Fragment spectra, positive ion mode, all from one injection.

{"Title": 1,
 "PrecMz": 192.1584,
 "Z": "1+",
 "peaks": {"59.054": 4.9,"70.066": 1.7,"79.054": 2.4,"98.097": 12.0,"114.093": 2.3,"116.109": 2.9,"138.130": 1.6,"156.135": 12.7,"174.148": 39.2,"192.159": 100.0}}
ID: Assigned ions: 174.148 C9H20NO2+, 98.097 C6H12N+. [M+H]+ of Triisopropanolamine (C9H21NO3); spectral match. CC(O)CN(CC(C)O)CC(C)O. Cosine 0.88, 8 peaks. Observed at 0.4 min.

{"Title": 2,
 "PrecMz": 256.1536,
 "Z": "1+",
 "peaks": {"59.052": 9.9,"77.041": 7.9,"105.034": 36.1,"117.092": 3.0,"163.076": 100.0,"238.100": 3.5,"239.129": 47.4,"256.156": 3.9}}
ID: Fragment formulas: 239.129 C13H19O4+, 163.076 C10H11O2+, 105.034 C7H5O+. Ion formula C13H22NO4+; adduct and structure open. Estimated probability 0.99. Observed at 0.5 min.

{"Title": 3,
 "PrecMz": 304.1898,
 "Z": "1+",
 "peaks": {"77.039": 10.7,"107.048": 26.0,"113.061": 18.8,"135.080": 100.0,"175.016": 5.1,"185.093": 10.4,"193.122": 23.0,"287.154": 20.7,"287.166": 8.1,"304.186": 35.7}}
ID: Fragment formulas: 193.122 C12H17O2+, 135.080 C9H11O+, 113.061 C6H9O2+, 77.039 C6H5+. Likely formula C18H22O3 ([M+NH4]+, ion C18H26NO3+). Estimated probability 0.91. Observed at 1.2 min.
Structure candidates for C18H22O3 [M+NH4]+, most likely first: 4-[2-[4-(2-hydroxypropoxy)phenyl]propan-2-yl]phenol, CC(O)COc1ccc(C(C)(C)c2ccc(O)cc2)cc1 (0.46); 4-[2-[4-(3-hydroxypropoxy)phenyl]propan-2-yl]phenol, CC(C)(c1ccc(O)cc1)c1ccc(OCCCO)cc1 (0.03); none of these (0.51)

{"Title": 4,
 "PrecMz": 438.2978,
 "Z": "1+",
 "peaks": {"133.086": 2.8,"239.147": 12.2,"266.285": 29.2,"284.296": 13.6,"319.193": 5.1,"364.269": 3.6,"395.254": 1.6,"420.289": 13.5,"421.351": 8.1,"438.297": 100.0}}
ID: Peaks explained: 420.289 C21H43NO5P+, 284.296 C18H38NO+, 266.285 C18H36N+. [M+H]+ of C21H44NO6P. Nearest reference: LPE O-16:1; the fit is partial. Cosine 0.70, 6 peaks. Observed at 1.9 min.

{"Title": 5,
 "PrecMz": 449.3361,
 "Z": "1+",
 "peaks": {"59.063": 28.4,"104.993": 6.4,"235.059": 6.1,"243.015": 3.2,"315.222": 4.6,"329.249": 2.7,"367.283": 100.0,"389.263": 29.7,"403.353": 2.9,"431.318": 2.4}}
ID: Ion formula C26H45N2O4+; adduct and structure open. Another ion of the same compound would help confirm this. Estimated probability 0.92. Observed at 3.1 min.

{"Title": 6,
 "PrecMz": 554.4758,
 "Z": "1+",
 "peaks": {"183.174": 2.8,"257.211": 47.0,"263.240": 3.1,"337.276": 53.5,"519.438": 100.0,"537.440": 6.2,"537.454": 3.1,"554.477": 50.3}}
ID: Assigned ions: 337.276 C21H37O3+, 257.211 C15H29O3+. DG 12:0_18:2, C33H60O5, [M+NH4]+; diacylglycerol by its class-specific fragments. Double-bond positions are not determined. Observed at 6.4 min.

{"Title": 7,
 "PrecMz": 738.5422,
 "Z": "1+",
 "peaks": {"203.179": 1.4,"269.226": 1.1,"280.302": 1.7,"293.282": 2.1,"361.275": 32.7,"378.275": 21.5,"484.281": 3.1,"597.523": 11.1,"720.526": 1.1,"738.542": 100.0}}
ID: Ion formula C42H77NO7P+; adduct and structure open. Likely class: Glycerophospholipids. Estimated probability 1.00. Observed at 6.9 min.

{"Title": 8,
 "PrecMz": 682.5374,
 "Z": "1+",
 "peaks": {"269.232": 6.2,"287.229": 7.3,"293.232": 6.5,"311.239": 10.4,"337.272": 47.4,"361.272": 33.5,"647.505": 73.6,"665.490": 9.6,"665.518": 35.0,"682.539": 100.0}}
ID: Main product ions: 665.518 C43H69O5+, 647.505 C43H67O4+, 361.272 C23H37O3+, 311.239 C22H31O+, 293.232 C15H33O5+. diacylglycerol; DG 40:8; C43H68O5; [M+NH4]+. Observed at 7.1 min.

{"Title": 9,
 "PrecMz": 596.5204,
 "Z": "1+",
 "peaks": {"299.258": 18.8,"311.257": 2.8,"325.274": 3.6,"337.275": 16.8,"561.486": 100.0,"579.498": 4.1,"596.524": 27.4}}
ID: Peaks explained: 579.498 C36H67O5+, 561.486 C36H65O4+, 337.275 C21H37O3+, 299.258 C18H35O3+. Ion formula probably C36H70NO5+. Observed at 7.3 min.

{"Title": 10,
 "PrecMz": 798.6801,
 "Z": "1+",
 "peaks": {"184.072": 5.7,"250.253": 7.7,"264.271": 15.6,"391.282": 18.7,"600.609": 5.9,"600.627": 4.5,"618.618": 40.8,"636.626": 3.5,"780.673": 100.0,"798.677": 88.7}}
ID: The precursor loses H2O (water) to 780.673, C6H12O6 (a hexose) to 618.618. Tentative: HexCer 41:1;O2 (C47H91NO8, [M+H]+). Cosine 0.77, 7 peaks. Observed at 8.1 min.

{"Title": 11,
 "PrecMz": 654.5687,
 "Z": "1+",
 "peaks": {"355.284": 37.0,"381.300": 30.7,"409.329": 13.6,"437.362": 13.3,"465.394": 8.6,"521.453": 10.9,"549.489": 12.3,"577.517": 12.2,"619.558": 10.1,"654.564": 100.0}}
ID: Fragments: 381.300 C23H41O4+, 355.284 C21H39O4+. Ion formula C39H76NO6+; adduct and structure open. Estimated probability 0.99. Observed at 8.3 min.

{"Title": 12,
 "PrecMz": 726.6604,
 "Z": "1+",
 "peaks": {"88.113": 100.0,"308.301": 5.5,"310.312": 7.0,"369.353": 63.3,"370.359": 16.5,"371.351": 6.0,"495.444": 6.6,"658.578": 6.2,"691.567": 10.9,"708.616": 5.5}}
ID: Fragment formulas: 369.353 C27H45+, 310.312 C20H40NO+. Ion formula C44H88NO6+; adduct and structure open. Estimated probability 0.97. Observed at 8.7 min.

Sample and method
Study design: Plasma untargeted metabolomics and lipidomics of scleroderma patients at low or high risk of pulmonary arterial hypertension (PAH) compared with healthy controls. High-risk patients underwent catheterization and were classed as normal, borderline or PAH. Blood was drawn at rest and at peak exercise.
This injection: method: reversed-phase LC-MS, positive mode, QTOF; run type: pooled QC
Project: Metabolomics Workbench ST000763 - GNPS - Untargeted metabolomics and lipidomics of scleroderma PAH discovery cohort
